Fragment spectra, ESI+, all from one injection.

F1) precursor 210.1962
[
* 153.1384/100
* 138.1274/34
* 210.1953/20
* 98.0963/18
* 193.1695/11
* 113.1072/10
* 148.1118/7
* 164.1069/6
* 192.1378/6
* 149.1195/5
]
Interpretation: Ion C12H24N3+, likely [M+H]+ of C12H23N3; structure open. (p = 0.85). Observed at 37.3 min.
Peak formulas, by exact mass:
- 98.0963 C6H12N+
- 113.1072 C6H13N2+
- 138.1274 C9H16N+
- 153.1384 C9H17N2+
- 193.1695 C12H21N2+
- 210.1953 precursor

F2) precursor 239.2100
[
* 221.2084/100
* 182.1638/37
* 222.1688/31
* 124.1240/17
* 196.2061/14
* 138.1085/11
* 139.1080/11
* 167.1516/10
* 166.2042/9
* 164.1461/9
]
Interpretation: Unassigned. Observed at 37.4 min.

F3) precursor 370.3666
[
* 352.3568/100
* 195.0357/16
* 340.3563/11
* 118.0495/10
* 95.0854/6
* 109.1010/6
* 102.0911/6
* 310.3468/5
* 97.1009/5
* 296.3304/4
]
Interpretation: Ion C23H48NO2+, likely [M+H]+ of C23H47NO2; structure open. (p = 0.79). Observed at 37.7 min.
Peak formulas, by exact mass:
- 95.0854 C7H11+
- 97.1009 C7H13+
- 102.0911 C5H12NO+
- 109.1010 C8H13+
- 296.3304 C20H42N+
- 310.3468 C21H44N+
- 340.3563 C22H46NO+
- 352.3568 C23H46NO+

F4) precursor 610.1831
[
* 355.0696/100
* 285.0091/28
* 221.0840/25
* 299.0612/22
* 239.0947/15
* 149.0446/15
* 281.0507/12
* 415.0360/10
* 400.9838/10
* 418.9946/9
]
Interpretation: Unknown. Observed at 36.9 min.

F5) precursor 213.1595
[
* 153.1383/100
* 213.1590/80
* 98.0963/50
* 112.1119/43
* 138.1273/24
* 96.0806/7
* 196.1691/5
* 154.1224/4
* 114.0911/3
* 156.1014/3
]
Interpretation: Composition C11H21N2O2+; not identified further. (p = 0.99). Observed at 37.6 min.
Peak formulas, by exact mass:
- 96.0806 C6H10N+
- 98.0963 C6H12N+
- 112.1119 C7H14N+
- 138.1273 C9H16N+
- 153.1383 C9H17N2+
- 213.1590 precursor

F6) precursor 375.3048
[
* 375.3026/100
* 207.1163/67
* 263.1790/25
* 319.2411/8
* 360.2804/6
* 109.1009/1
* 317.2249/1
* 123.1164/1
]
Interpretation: Best ion formula, uncertain: C28H39+. (p = 0.75). Observed at 37.8 min.
Peak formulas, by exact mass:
- 207.1163 C16H15+
- 263.1790 C20H23+
- 319.2411 C24H31+
- 375.3026 precursor

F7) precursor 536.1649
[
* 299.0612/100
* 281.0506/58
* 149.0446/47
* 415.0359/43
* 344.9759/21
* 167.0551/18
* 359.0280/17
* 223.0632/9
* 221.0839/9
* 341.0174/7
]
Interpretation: No confident match or formula. Observed at 36.7 min.

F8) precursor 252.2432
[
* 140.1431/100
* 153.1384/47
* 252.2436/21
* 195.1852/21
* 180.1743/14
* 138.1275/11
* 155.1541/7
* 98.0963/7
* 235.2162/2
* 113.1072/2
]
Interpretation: Ion C15H30N3+, likely [M+H]+ of C15H29N3; structure open. (p = 0.98). Observed at 37.4 min.
Peak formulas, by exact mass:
- 98.0963 C6H12N+
- 138.1275 C9H16N+
- 140.1431 C9H18N+
- 153.1384 C9H17N2+
- 155.1541 C9H19N2+
- 180.1743 C12H22N+
- 195.1852 C12H23N2+
- 252.2436 precursor

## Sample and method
Organism or sample type: Homo sapiens
Mass spectrometer: LTQ Orbitrap Velos
Preparation in this study: MPLEx chloroform/methanol extraction; lipid (organic) phase analysed by LC-MS/MS on LTQ Orbitrap Velos, positive mode, HSS T3 column.
Treatment: icMERS-CoV infection
Time: 0 h
Extract: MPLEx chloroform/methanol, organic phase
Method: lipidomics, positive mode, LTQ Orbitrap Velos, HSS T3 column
Material: primary human airway epithelial cells
Study: Primary human airway epithelial cells lipidome response to an icMERS coronavirus
MassIVE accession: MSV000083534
